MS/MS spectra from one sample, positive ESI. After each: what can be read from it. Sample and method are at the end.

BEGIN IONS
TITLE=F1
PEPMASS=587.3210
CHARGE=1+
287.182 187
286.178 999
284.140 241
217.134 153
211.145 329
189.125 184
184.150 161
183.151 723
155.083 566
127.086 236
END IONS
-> Likely formula C29H42N6O7 ([M+H]+, ion C29H43N6O7+). Likely class: Polypeptides. RT = 215 s.
Fragment ions: 127.086 C6H11N2O+ | 155.083 C7H11N2O2+ | 183.151 C10H19N2O+ | 189.125 C8H17N2O3+ | 211.145 C11H19N2O2+ | 217.134 C13H17N2O+ | 284.140 C16H18N3O2+
Ranked candidates for C29H42N6O7 [M+H]+: CC(C)CC(NC(=O)C1CCCN1C(=O)C(Cc1ccccc1)NC(=O)C1CCCN1C(=O)CN)C(=O)NCC(=O)O (in silico): 13% | CCC(C)C(NC(=O)C1CCCN1C(=O)C(Cc1ccccc1)NC(=O)C1CCCN1C(=O)CN)C(=O)NCC(=O)O (in silico): 6% | something else: 81%

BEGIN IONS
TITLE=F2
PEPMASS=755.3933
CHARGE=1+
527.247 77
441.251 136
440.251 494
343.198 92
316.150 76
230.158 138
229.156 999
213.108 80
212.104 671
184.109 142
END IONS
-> Likely formula C33H54N8O12 ([M+H]+, ion C33H55N8O12+). RT = 202 s.
Fragment ions: 212.104 C9H14N3O3+ | 229.156 C11H21N2O3+

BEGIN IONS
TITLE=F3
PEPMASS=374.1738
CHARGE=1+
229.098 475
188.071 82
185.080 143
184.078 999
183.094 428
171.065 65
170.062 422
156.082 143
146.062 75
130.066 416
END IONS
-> Likely formula C19H23N3O5 ([M+H]+, ion C19H24N3O5+). RT = 216 s.
Fragment ions: 130.066 C9H8N+ | 156.082 C11H10N+ | 170.062 C11H8NO+ | 183.094 C12H11N2+ loss of C7H13NO5 | 184.078 C12H10NO+ loss of C7H14N2O4 | 188.071 C11H10NO2+ loss of C8H14N2O3 | 229.098 C13H13N2O2+ loss of C6H11NO3
Ranked candidates for C19H23N3O5 [M+H]+: CC(C)C(NC(=O)C1(C)NC(C(=O)O)Cc2c1[nH]c1ccccc21)C(=O)O (in silico): 20% | something else: 80%

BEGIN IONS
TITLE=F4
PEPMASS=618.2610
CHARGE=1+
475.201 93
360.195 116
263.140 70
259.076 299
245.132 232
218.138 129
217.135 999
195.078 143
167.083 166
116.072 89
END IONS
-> Likely formula C29H39N5O8S ([M+H]+, ion C29H40N5O8S+). Likely class: Polypeptides. RT = 205 s.
Fragment ions: 116.072 C5H10NO2+
Ranked candidates for C29H39N5O8S [M+H]+: CS(=O)CCC(NC(=O)C1CCC(=O)N1)C(=O)N1CCCC1C(=O)NC(Cc1ccccc1)C(=O)N1CCCC1C(=O)O (in silico): 14% | something else: 86%

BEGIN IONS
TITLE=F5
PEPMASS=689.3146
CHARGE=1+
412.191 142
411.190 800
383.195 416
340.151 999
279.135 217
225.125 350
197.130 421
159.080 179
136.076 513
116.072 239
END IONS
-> Likely formula C32H44N6O11 ([M+H]+, ion C32H45N6O11+). Likely class: Polypeptides. RT = 213 s.
Fragment ions: 116.072 C5H10NO2+ | 136.076 C8H10NO+ | 159.080 C11H11O+ | 197.130 C10H17N2O2+

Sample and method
Source given for the study: environmental samples
Instrument: maXis
Preparation in this study: C18 reversed-phase UHPLC on a Bruker maXis Impact, positive polarity LC-MS/MS.
Setting: cave
Material: bacterial isolate
Study: Cave Bacteria Metabolic Profiling
